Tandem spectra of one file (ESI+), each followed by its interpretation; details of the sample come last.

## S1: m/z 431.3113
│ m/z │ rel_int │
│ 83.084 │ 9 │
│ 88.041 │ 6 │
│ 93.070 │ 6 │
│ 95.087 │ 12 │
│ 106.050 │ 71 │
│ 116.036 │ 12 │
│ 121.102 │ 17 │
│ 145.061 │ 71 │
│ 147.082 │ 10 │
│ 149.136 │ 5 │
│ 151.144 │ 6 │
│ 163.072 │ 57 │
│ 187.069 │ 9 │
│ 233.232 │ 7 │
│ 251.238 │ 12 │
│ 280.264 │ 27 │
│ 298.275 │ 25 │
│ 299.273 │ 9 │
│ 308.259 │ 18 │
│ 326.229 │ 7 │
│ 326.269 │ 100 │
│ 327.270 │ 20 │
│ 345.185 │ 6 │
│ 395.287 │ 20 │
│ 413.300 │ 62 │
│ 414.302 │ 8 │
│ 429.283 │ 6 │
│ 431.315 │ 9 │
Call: Fragments: 326.269 C19H36NO3+, 145.061 C5H9N2O3+, 106.050 C3H8NO3+. Ion C22H43N2O6+, likely [M+H]+ of C22H42N2O6; structure open. Elutes at 255 s.
Candidates for C22H42N2O6 [M+H]+, with the chance of each: N-3-hydroxy-13-methyl-hexadecanoyl glycyl-serine, CC(C)CCCCCCCCCCCC(O)CC(=O)NCC(=O)NC(CO)C(=O)O 46% | CCCCCCCCCCCCCCC(O)CC(=O)NCC(=O)NC(CO)C(=O)O (in silico) 4% | other 50%

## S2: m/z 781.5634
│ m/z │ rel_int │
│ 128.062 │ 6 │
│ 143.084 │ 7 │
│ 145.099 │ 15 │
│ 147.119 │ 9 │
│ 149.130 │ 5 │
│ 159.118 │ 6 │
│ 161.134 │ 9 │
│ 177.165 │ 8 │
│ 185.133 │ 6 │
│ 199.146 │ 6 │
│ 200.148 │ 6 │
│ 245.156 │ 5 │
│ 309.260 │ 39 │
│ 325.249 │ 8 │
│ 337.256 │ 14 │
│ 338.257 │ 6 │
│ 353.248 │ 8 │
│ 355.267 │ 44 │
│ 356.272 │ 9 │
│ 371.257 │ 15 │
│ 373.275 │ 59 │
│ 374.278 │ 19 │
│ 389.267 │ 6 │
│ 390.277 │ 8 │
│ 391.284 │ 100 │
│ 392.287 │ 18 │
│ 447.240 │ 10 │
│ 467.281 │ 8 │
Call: Peaks explained: 391.284 C24H39O4+, 373.275 C24H37O3+, 371.257 C24H35O3+, 309.260 C23H33+. The ion is C48H77O8+. Elutes at 213 s.

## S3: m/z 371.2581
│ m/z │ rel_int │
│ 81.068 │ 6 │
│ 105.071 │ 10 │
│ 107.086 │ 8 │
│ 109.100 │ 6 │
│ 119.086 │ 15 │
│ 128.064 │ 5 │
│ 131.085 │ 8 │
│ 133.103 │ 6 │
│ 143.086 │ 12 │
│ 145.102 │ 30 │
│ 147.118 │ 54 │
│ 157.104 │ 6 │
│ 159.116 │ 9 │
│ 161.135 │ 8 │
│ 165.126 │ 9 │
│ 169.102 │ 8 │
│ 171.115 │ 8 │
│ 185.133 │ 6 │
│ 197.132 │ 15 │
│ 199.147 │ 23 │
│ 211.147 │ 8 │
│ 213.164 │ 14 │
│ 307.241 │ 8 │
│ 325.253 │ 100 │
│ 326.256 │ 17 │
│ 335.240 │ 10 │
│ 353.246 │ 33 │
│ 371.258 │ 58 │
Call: Peaks explained: 353.246 C24H33O2+, 325.253 C23H33O+, 147.118 C11H15+, 145.102 C11H13+. The ion is C24H35O3+. Co-elutes with S2, which gives this ion as a fragment: possibly formed in the source. Elutes at 216 s.

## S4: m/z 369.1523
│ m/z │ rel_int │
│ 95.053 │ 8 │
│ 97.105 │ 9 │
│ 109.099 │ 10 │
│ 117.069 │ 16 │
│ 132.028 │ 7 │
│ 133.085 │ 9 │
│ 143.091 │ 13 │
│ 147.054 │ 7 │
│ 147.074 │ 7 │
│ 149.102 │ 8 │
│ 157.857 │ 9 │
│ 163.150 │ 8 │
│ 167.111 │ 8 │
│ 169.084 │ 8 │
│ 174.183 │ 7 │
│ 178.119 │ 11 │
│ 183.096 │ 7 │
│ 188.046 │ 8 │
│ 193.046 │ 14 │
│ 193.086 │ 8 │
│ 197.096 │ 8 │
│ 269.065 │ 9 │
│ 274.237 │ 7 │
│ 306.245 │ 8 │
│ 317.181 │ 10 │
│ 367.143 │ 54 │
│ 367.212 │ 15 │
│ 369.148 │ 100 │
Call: No annotation. Elutes at 168 s.

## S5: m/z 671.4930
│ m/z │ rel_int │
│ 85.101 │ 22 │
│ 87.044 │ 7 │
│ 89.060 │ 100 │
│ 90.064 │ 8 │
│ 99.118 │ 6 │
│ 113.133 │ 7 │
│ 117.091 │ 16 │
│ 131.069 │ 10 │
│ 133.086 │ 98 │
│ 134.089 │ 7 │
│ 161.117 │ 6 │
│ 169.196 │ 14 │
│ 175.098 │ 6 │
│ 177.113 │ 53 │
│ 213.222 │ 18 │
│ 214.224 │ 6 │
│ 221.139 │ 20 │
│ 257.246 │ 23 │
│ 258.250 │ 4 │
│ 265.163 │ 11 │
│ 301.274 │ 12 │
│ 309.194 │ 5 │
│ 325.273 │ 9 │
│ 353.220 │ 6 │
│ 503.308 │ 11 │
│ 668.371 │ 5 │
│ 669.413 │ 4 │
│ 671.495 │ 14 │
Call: Main product ions: 177.113 C8H17O4+, 133.086 C6H13O3+, 89.060 C4H9O2+. Ion C34H71O12+, likely [M+H]+ of C34H70O12; structure open. Likely class: Organooxygen compounds. Elutes at 272 s.
Candidates for C34H70O12 [M+H]+, with the chance of each: CCCCCCCCCCCCOCCOCCOCCOCCOCCOCCOCCOCCOCCOCCOCCO 45% | other 55%

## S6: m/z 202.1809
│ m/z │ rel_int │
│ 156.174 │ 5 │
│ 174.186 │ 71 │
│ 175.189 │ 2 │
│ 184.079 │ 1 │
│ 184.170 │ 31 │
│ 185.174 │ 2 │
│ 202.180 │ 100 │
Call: Fragments: 184.170 C11H22NO+, 174.186 C10H24NO+, 156.174 C10H22N+. The ion is C11H24NO2+. Elutes at 186 s.

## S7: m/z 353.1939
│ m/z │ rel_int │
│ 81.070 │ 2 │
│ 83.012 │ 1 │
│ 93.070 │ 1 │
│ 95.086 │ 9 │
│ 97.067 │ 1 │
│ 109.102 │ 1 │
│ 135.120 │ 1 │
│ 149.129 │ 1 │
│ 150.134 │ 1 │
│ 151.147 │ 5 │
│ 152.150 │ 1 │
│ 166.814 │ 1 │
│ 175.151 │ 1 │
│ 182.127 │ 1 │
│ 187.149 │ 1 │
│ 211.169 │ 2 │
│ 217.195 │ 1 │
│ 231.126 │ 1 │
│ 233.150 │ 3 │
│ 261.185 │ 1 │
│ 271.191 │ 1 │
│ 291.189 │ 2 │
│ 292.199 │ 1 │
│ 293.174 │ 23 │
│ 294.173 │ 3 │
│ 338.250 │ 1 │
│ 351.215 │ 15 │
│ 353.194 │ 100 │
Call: Assigned ions: 233.150 C13H22NaO2+, 95.086 C7H11+. Ion C17H30NaO6+, likely [M+Na]+ of C17H30O6; structure open. Elutes at 230 s.
Candidates for C17H30O6 [M+Na]+, with the chance of each: (3,7-diacetyloxy-2,8-dimethylnonan-5-yl) acetate, CC(=O)OC(CC(OC(C)=O)C(C)C)CC(OC(C)=O)C(C)C 11% | 2,2-bis(acetyloxymethyl)nonyl acetate, CCCCCCCC(COC(C)=O)(COC(C)=O)COC(C)=O 11% | other 78%

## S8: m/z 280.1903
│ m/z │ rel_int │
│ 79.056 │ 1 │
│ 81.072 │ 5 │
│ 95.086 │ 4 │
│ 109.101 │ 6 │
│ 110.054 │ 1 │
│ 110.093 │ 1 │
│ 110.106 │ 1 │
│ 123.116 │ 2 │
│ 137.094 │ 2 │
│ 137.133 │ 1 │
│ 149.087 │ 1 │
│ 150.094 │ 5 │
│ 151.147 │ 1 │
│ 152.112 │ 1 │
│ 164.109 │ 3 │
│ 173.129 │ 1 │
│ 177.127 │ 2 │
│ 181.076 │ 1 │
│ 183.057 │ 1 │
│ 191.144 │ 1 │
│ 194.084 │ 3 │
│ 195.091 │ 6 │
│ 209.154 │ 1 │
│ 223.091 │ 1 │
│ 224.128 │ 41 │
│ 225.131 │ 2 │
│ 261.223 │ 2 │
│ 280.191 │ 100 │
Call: Peaks explained: 224.128 C12H18NO3+, 177.127 C12H17O+, 109.101 C8H13+, 95.086 C7H11+. Ion C16H26NO3+, likely [M+H]+ of C16H25NO3; structure open. Elutes at 261 s.

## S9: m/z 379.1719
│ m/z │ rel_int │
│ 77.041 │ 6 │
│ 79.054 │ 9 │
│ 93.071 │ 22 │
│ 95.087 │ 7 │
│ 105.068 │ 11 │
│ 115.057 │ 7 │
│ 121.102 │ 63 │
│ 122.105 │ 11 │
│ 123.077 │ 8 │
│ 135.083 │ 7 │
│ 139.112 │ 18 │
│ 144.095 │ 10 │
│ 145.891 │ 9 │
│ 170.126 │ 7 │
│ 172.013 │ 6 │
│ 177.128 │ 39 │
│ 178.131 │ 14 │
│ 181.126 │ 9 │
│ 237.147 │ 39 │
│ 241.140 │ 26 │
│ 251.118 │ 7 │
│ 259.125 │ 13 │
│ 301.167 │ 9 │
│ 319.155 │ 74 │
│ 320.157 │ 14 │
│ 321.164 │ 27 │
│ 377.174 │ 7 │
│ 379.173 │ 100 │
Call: Main product ions: 319.155 C18H23O5+, 237.147 C12H22NaO3+, 177.128 C12H17O+, 139.112 C9H15O+, 121.102 C9H13+, 79.054 C6H7+. Ion C18H28NaO7+, likely [M+Na]+ of C18H28O7; structure open. Elutes at 184 s.

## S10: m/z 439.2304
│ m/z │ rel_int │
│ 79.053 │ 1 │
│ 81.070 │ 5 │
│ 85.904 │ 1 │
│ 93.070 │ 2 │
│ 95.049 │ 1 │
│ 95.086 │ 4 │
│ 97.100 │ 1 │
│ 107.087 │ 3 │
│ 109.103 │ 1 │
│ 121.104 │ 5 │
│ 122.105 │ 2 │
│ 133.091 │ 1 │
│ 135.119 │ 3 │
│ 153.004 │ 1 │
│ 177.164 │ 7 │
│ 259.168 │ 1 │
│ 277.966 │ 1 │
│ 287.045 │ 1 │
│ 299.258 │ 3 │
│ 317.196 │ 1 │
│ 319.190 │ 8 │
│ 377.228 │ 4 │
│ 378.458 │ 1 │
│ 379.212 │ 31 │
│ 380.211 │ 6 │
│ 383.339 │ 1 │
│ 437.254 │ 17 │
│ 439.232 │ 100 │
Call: Ion C21H36NaO8+, likely [M+Na]+ of C21H36O8; structure open. Elutes at 232 s.

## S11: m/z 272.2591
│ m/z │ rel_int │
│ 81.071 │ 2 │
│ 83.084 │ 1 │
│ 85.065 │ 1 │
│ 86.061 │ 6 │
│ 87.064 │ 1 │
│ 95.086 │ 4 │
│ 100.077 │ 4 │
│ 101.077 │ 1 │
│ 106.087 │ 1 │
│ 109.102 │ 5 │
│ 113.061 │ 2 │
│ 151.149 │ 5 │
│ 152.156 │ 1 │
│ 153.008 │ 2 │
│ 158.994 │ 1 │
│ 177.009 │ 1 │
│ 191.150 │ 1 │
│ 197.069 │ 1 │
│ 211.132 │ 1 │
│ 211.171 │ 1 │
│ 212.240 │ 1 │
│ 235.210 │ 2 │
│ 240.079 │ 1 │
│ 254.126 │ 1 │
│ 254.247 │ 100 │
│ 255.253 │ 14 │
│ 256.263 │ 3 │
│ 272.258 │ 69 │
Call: Ion C16H34NO2+, likely [M+H]+ of C16H33NO2; structure open. Elutes at 235 s.
Candidates for C16H33NO2 [M+H]+, with the chance of each: CCCCCCCCCCCCN1CCOC(O)C1 (in silico) 11% | other 89%

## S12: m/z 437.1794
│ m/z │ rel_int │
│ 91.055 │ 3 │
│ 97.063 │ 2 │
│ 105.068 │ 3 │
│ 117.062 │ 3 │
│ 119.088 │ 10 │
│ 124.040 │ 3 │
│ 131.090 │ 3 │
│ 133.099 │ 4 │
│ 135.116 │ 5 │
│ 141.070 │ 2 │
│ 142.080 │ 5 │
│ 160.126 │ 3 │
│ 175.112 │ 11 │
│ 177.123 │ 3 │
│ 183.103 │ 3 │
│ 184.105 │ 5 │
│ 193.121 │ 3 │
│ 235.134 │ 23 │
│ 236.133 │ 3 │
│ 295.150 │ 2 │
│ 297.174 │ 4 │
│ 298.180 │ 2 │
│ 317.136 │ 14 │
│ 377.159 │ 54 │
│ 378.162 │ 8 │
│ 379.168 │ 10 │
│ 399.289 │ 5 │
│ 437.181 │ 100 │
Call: Ion C20H30NaO9+, likely [M+Na]+ of C20H30O9; structure open. Elutes at 174 s.
Candidates for C20H30O9 [M+Na]+, with the chance of each: C=C(CCOC(C)=O)CC1CC(OC(C)=O)C(OC(C)=O)C(CCOC(C)=O)O1 11% | CC(=O)OC(C)CC(CC(CC1CC2CC(CC(=O)O2)O1)OC(C)=O)OC(C)=O (in silico) 9% | CC(=O)OC(C)CC(CC(CC1CC(OC(C)=O)C=CO1)OC(C)=O)OC(C)=O (in silico) 5% | C=CC(CC(COC(C)=O)OC(C)=O)OC(C=C)CC(COC(C)=O)OC(C)=O 4% | other 71%

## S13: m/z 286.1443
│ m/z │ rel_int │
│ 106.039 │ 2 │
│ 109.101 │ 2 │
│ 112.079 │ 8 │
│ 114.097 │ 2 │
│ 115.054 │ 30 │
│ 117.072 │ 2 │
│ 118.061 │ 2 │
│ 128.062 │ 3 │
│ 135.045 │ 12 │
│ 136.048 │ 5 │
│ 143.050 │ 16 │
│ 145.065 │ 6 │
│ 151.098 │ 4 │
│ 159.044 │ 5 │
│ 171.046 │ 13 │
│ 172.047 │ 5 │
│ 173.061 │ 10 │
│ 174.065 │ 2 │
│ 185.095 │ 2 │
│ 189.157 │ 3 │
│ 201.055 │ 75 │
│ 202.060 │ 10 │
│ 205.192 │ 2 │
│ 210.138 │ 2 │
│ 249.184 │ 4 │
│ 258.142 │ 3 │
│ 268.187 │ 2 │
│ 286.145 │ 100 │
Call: Formula C17H19NO3, ion [M+H]+. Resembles Piperine (O=C(C=CC=Cc1ccc2c(c1)OCO2)N1CCCCC1) but not peak for peak; possibly an isomer. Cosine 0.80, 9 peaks. Elutes at 219 s.

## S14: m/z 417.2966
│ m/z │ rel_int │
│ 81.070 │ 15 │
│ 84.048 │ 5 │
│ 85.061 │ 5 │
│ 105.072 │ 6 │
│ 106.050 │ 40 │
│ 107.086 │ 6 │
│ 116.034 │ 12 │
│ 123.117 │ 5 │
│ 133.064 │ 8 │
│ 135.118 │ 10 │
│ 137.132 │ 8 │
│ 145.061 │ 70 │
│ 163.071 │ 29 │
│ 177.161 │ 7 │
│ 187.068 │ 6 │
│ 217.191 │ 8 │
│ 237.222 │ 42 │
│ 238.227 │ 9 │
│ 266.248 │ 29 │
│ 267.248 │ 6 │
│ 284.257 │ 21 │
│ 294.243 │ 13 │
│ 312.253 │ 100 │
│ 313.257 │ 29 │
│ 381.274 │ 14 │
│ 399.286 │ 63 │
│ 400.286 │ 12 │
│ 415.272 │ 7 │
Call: Assigned ions: 399.286 C21H39N2O5+, 312.253 C18H34NO3+, 237.222 C16H29O+, 163.071 C5H11N2O4+, 145.061 C5H9N2O3+, 106.050 C3H8NO3+. Ion C21H41N2O6+, likely [M+H]+ of C21H40N2O6; structure open. Elutes at 242 s.
Candidates for C21H40N2O6 [M+H]+, with the chance of each: CCCCCCCCCCCCCC(O)CC(=O)NCC(=O)NC(CO)C(=O)O (in silico) 20% | CC(C)CCCCCCCCCCC(O)CC(=O)NCC(=O)NC(CO)C(=O)O (in silico) 4% | other 76%

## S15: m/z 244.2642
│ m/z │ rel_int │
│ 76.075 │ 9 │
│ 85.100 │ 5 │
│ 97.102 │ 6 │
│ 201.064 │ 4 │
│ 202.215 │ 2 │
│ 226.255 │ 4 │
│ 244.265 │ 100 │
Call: Peaks explained: 226.255 C15H32N+, 97.102 C7H13+, 76.075 C3H10NO+. Ion C15H34NO+, likely [M+H]+ of C15H33NO; structure open. Elutes at 234 s.

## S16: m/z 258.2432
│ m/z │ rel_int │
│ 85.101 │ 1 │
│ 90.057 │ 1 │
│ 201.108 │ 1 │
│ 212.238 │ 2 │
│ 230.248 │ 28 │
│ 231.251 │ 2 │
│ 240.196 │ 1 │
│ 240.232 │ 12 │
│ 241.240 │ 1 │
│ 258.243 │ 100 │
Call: Ion C15H32NO2+, likely [M+H]+ of C15H31NO2; structure open. Elutes at 258 s.

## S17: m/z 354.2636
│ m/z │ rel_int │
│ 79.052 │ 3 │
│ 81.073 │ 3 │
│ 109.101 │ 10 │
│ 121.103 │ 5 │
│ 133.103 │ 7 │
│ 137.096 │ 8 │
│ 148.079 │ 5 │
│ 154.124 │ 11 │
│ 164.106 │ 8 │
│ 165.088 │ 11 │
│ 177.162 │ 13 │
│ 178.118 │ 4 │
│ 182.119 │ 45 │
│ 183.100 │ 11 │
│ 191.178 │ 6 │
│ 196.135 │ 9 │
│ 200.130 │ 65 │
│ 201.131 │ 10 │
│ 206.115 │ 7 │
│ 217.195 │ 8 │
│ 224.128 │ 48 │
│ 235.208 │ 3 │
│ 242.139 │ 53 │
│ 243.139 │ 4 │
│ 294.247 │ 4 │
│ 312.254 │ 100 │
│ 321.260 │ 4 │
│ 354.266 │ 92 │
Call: The ion is C20H36NO4+. Elutes at 254 s.

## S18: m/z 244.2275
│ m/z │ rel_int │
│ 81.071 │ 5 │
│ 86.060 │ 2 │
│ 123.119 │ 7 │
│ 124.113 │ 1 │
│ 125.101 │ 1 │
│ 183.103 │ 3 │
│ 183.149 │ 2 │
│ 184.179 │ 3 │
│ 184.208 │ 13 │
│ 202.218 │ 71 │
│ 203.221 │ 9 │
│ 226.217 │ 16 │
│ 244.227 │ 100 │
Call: Main product ions: 226.217 C14H28NO+, 202.218 C12H28NO+, 81.071 C6H9+. Ion C14H30NO2+, likely [M+H]+ of C14H29NO2; structure open. Elutes at 223 s.
Candidates for C14H29NO2 [M+H]+, with the chance of each: CCCCCCCCCCN(CCO)C(C)=O (in silico) 21% | other 79%

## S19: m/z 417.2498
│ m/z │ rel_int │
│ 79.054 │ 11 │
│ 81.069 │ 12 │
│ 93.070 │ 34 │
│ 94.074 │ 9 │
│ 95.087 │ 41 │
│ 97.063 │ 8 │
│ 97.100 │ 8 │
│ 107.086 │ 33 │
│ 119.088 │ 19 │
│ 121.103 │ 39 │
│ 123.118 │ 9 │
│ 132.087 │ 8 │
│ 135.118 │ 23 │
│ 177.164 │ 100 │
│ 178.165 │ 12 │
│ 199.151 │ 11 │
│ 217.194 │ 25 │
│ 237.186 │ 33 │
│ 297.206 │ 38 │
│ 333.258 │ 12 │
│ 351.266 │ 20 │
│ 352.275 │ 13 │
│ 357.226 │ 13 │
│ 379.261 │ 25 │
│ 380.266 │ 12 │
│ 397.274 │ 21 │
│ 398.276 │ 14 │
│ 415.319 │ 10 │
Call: Main product ions: 297.206 C17H29O4+, 177.164 C13H21+, 95.087 C7H11+, 93.070 C7H9+. Ion C21H37O8+, likely [M+H]+ of C21H36O8; structure open. Elutes at 233 s.

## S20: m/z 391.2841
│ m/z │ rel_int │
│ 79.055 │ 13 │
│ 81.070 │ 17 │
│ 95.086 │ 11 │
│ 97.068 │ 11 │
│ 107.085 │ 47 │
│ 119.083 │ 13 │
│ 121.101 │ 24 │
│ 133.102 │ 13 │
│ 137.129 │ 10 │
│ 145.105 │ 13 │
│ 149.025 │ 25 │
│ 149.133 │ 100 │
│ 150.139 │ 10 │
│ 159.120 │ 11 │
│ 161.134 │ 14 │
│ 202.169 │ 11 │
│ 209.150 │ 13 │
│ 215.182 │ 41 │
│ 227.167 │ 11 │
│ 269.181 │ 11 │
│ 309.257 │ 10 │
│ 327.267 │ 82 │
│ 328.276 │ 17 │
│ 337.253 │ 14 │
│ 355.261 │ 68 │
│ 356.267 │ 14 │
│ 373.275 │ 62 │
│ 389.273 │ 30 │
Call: Ion C24H39O4+, likely [M+H]+ of C24H38O4; structure open. Elutes at 206 s.
Candidates for C24H38O4 [M+H]+, with the chance of each: 12-Ketolithocholic acid, CC(CCC(=O)O)C1CCC2C3CCC4CC(O)CCC4(C)C3CC(=O)C12C 20% | 3beta-Hydroxy-11-oxo-5beta-cholan-24-oic Acid, CC(CCC(=O)O)C1CCC2C3CCC4CC(O)CCC4(C)C3C(=O)CC12C 6% | 3a,7k-chenodeoxy-cholic-acid, CC(CCC(=O)O)C1CCC2C3C(=O)CC4CC(O)CCC4(C)C3CCC12C 6% | 7beta-Hydroxy-12-oxo-5beta-cholan-24-oic Acid, CC(CCC(=O)O)C1CCC2C3C(O)CC4CCCCC4(C)C3CC(=O)C12C 3% | other 65%

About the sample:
Organism or sample type: Homo sapiens
Acquired on: maXis
Preparation in this study: Swab heads extracted with 90% ethanol, sonicated, dried and resuspended; RP-HPLC (Kinetex C18) with Bruker Impact HD qTOF, positive ESI, data-dependent MS/MS, 13 min gradient.
Extract: 90% ethanol
Material: feces (swab extract)
Method: RP C18 LC-MS/MS positive, maXis qTOF
Project: AMG 500 antibiotics 09222016
